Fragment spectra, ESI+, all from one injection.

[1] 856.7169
HIGH (over 30%): 184.0729 [C5H15NO4P+]
MID (5 to 30%): 599.5839
LOW (up to 5%): 573.9640 / 598.6851 / 600.5348 / 838.3325 / 839.1444
ID: Level 3: PC O-42:2 | C50H98NO7P | [M+H]+. Sum composition; the individual chains are not resolved. Elutes at 70.2 min.

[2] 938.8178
HIGH (over 30%): 91.0544 [C7H7+] / 93.0700 [C7H9+] / 95.0857 [C7H11+] / 97.1014 [C7H13+] / 105.0701 [C8H9+] / 107.0857 [C8H11+] / 109.1013 [C8H13+] / 117.0699 [C9H9+] / 119.0856 [C9H11+] / 121.1012 [C9H13+] / 123.1168 [C9H15+] / 131.0855 [C10H11+] / 133.1011 [C10H13+] / 135.1168 [C10H15+] / 184.0734 [C9H12O4+•] / 203.1791 [C15H23+]
MID (5 to 30%): 111.1169 [C8H15+] / 129.0704 [C10H9+] / 145.1012 [C11H13+] / 147.1166 [C11H15+] / 149.1324 [C11H17+] / 157.1013 [C12H13+] / 159.1166 [C12H15+] / 161.1325 [C12H17+] / 163.1479 [C12H19+] / 171.1172 [C13H15+] / 173.1324 [C13H17+] / 175.1481 [C13H19+] / 185.1320 [C14H17+] / 187.1483 [C14H19+] / 201.1632 [C15H21+] / 265.2524 [C18H33O+] / 339.2886 [C21H39O3+] / 353.3056 [C22H41O3+] / 591.5374 / 617.5529
ID: Best formula C60H104O6 as [M+NH4]+; not identified further. Elutes at 70.3 min.

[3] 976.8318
HIGH (over 30%): 631.5777 / 959.7914
MID (5 to 30%): 311.1985 / 629.6632 / 649.5104 / 655.5266 / 677.5872 [C46H77O3+]
ID: The ion is C63H110NO6+. Class: Glycerolipids. Elutes at 70.5 min.

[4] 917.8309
HIGH (over 30%): 604.5383 / 617.5500 [C40H73O4+] / 618.5535
MID (5 to 30%): 95.0857 [C7H11+] / 97.1014 [C7H13+] / 109.1013 [C8H13+] / 111.1171 [C8H15+] / 121.1013 [C9H13+] / 123.1167 [C9H15+] / 135.1171 [C10H15+] / 149.1326 [C11H17+] / 265.2528 [C18H33O+] / 266.2562 / 279.2678 [C19H35O+] / 589.5195 [C38H69O4+] / 590.5284 / 603.5340 [C39H71O4+] / 632.5662
LOW (up to 5%): 93.0700 [C7H9+] / 96.0885 / 107.0853 [C8H11+] / 137.1328 [C10H17+] / 150.1381 / 163.1478 [C12H19+] / 165.1644 [C12H21+] / 247.2423 [C18H31+] / 280.2731 / 592.5317 / 631.5683
ID: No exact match. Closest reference: TG 53:3 ([M+NH4]+ 888.8015), shifted by +29.0265 (+CH3N). So [M+NH4]+ of C57H105NO6. The link is tentative. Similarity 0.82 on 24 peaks. Elutes at 71.0 min.

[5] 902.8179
HIGH (over 30%): 577.5186 [C37H69O4+] / 601.5191 [C39H69O4+] / 603.5341 [C39H71O4+]
MID (5 to 30%): 95.0857 [C7H11+] / 97.1014 [C7H13+] / 107.0857 [C8H11+] / 109.1013 [C8H13+] / 111.1170 [C8H15+] / 121.1013 [C9H13+] / 123.1168 [C9H15+] / 135.1167 [C10H15+] / 149.1325 [C11H17+] / 239.2366 [C16H31O+] / 247.2417 [C18H31+] / 263.2376 [C18H31O+] / 265.2522 [C18H33O+] / 313.2730 [C19H37O3+] / 339.2893 [C21H39O3+] / 575.5045 [C37H67O4+] / 579.5333 [C37H71O4+] / 605.5499 [C39H73O4+] / 629.5505 [C41H73O4+] / 631.5660 [C41H75O4+]
LOW (up to 5%): 93.0699 [C7H9+] / 137.1320 [C10H17+] / 161.1319 / 163.1484 / 191.1797 / 291.2667 / 341.3056 / 551.5009
ID: triacylglycerol; TG 54:3; C57H104O6; [M+NH4]+. Elutes at 71.0 min.

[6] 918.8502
HIGH (over 30%): 578.6141 / 591.6298 / 592.5410 / 605.6614 [C42H85O+] / 606.5564 / 619.6052 [C41H79O3+] / 620.7062 [C43H90N+] / 646.7064 / 902.9840
MID (5 to 30%): 311.2376 [C22H31O+] / 563.5929 / 564.6777 / 577.5536 [C38H73O3+] / 579.6801 / 593.2194 / 603.6225 / 604.6884 / 617.7533 / 618.6569 [C42H84NO+] / 631.6994 / 632.6284 / 634.6631 / 636.7106 / 637.5914 / 645.6936 [C45H89O+] / 649.7257 / 660.7277 / 902.2913
LOW (up to 5%): 293.2719 / 566.6145 / 586.6935 / 633.7466 / 648.3815 / 651.6951
ID: The ion is C58H112NO6+. Class: Glycerolipids. Elutes at 71.7 min.

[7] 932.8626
HIGH (over 30%): 95.0857 [C7H11+] / 577.5191 [C37H69O4+] / 605.5502 [C39H73O4+] / 631.5663 [C41H75O4+] / 633.5817 [C41H77O4+] / 659.5968 [C43H79O4+]
MID (5 to 30%): 97.1014 [C7H13+] / 109.1013 [C8H13+] / 111.1170 [C8H15+] / 121.1012 [C9H13+] / 123.1170 [C9H15+] / 135.1170 [C10H15+] / 137.1326 [C10H17+] / 149.1325 [C11H17+] / 239.2368 [C16H31O+] / 247.2416 [C18H31+] / 265.2526 [C18H33O+] / 293.2837 [C20H37O+] / 321.3152 [C22H41O+] / 549.4881 [C35H65O4+] / 603.5334 [C39H71O4+] / 687.6281 [C45H83O4+]
LOW (up to 5%): 107.0856 / 151.1479 [C11H19+] / 165.1636 / 275.2731 [C20H35+] / 661.6141 [C43H81O4+]
ID: Lipid: TG 56:2 (C59H110O6, [M+NH4]+). Elutes at 72.0 min.

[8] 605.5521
HIGH (over 30%): 95.0857 [C7H11+] / 97.1013 [C7H13+] / 109.1013 [C8H13+] / 121.1013 [C9H13+] / 123.1169 [C9H15+] / 135.1168 [C10H15+] / 605.5491 [C39H73O4+ precursor]
MID (5 to 30%): 93.0701 [C7H9+] / 107.0857 [C8H11+] / 111.1169 [C8H15+] / 125.1325 [C9H17+] / 137.1324 [C10H17+] / 149.1325 [C11H17+] / 151.1482 [C11H19+] / 163.1479 [C12H19+] / 165.1635 [C12H21+] / 239.2371 [C16H31O+] / 247.2419 [C18H31+] / 265.2525 [C18H33O+] / 275.2725 [C20H35+] / 293.2835 [C20H37O+]
LOW (up to 5%): 96.0890 / 99.0802 [C6H11O+] / 267.2695 [C18H35O+]
ID: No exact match. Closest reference: DG 34:1 ([M+H-H2O]+ 577.5190), shifted by +28.0313 (+C2H4). That gives C39H73O4+. The formula is firmer than the structure. Elutes at 72.3 min.

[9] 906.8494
HIGH (over 30%): 184.0731 / 577.5182 [C37H69O4+] / 605.5494 [C39H73O4+] / 607.5650 [C39H75O4+] / 633.5815 [C41H77O4+]
MID (5 to 30%): 95.0857 [C7H11+] / 97.1014 [C7H13+] / 109.1013 [C8H13+] / 111.1171 [C8H15+] / 121.1012 [C9H13+] / 123.1168 [C9H15+] / 135.1169 [C10H15+] / 137.1326 [C10H17+] / 151.1483 [C11H19+] / 239.2365 [C16H31O+] / 265.2517 [C18H33O+] / 521.4563 [C33H61O4+] / 549.4892 [C35H65O4+] / 579.5327 [C37H71O4+] / 606.5543 / 635.5968 [C41H79O4+] / 661.6114 [C43H81O4+]
LOW (up to 5%): 124.9995 / 125.1328 / 149.1321 [C11H17+] / 211.2053 / 237.2196 / 247.2414 [C18H31+] / 267.2680 / 313.2722 / 551.5037 [C35H67O4+] / 689.6414 [C45H85O4+]
ID: Lipid: TG 54:1 (C57H108O6, [M+NH4]+). Elutes at 72.3 min.

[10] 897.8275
HIGH (over 30%): 203.1792 [C15H23+] / 315.2679 [C22H35O+]
MID (5 to 30%): 95.0857 [C7H11+] / 97.1012 [C7H13+] / 109.1013 [C8H13+] / 119.0855 [C9H11+] / 121.1012 [C9H13+] / 123.1169 [C9H15+] / 131.0856 [C10H11+] / 133.1011 [C10H13+] / 135.1172 [C10H15+] / 145.1014 [C11H13+] / 147.1170 [C11H15+] / 159.1165 [C12H15+] / 184.0731 [C9H12O4+•] / 189.1636 [C14H21+] / 217.1947 [C16H25+] / 231.2108 [C17H27+] / 287.2731 [C21H35+] / 297.2574 [C22H33+] / 313.2736 [C19H37O3+] / 343.2998 [C24H39O+] / 371.2947 [C25H39O2+] / 565.5546 [C37H73O3+] / 627.5338 [C41H71O4+] / 641.5867 [C43H77O3+] / 655.5651 [C43H75O4+] / 897.8165
LOW (up to 5%): 105.0701 [C8H9+] / 161.1321 / 175.1477 [C13H19+] / 201.1637 / 215.1805 / 317.2820 / 341.3053 / 581.5313
ID: Ion C59H109O5+, likely [M+H]+ of C59H108O5; structure open. Class: Glycerolipids. Elutes at 72.4 min.

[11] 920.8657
HIGH (over 30%): 95.0856 [C7H11+] / 97.1013 [C7H13+] / 109.1013 [C8H13+] / 592.5372 / 620.5682 / 622.5844 / 634.5842 / 647.5975 [C42H79O4+] / 648.5999
MID (5 to 30%): 111.1168 [C8H15+] / 123.1168 [C9H15+] / 137.1324 [C10H17+] / 184.0732 / 239.2366 [C16H31O+] / 265.2523 [C18H33O+] / 311.2366 [C22H31O+] / 524.4756 / 538.4916 / 552.5063 / 564.5034 / 565.5182 [C36H69O4+] / 566.5203 / 577.5156 / 578.5210 / 580.5376 / 591.5347 [C38H71O4+] / 594.5529 / 605.5533 [C39H73O4+] / 606.5514 / 607.5676 [C39H75O4+] / 608.5673 / 619.5645 [C40H75O4+] / 621.5812 [C40H77O4+] / 633.5782 / 662.6157 / 676.6345
ID: Level 3: TG 55:1 | C58H110O6 | [M+NH4]+. Elutes at 72.4 min.

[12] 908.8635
HIGH (over 30%): 184.0729 / 607.5652 [C39H75O4+] / 635.5956 [C41H79O4+]
MID (5 to 30%): 95.0855 [C7H11+] / 97.1011 [C7H13+] / 109.1013 [C8H13+] / 111.1169 [C8H15+] / 123.1166 [C9H15+] / 239.2352 / 267.2668 / 523.4707 [C33H63O4+] / 551.5032 [C35H67O4+] / 579.5354 [C37H71O4+] / 663.6260 [C43H83O4+]
LOW (up to 5%): 137.1326 [C10H17+] / 341.3008 / 649.6191
ID: Level 3: TG 54:0 | C57H110O6 | [M+NH4]+. Elutes at 72.7 min.

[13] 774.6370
HIGH (over 30%): 184.0742 [C5H15NO4P+]
MID (5 to 30%): 731.6395 / 756.6266 [C44H87NO6P+ (loss of H2O)] / 757.8064
LOW (up to 5%): 510.5270 [C33H68NO2+] / 714.7109
ID: [M+H]+ of PC O-36:1, C44H88NO7P (rule-based lipid annotation). Only the total of carbons and double bonds is known. Elutes at 78.3 min.

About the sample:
Organism: Homo sapiens
Instrument: LTQ Orbitrap Velos
Extract: MPLEx chloroform/methanol, organic phase (lipids)
Strain: Calu-3
Treatment: mock infection
Method: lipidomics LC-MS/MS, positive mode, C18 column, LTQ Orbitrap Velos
Time: 36 h
Material: cultured lung cells, lipid extract
Title: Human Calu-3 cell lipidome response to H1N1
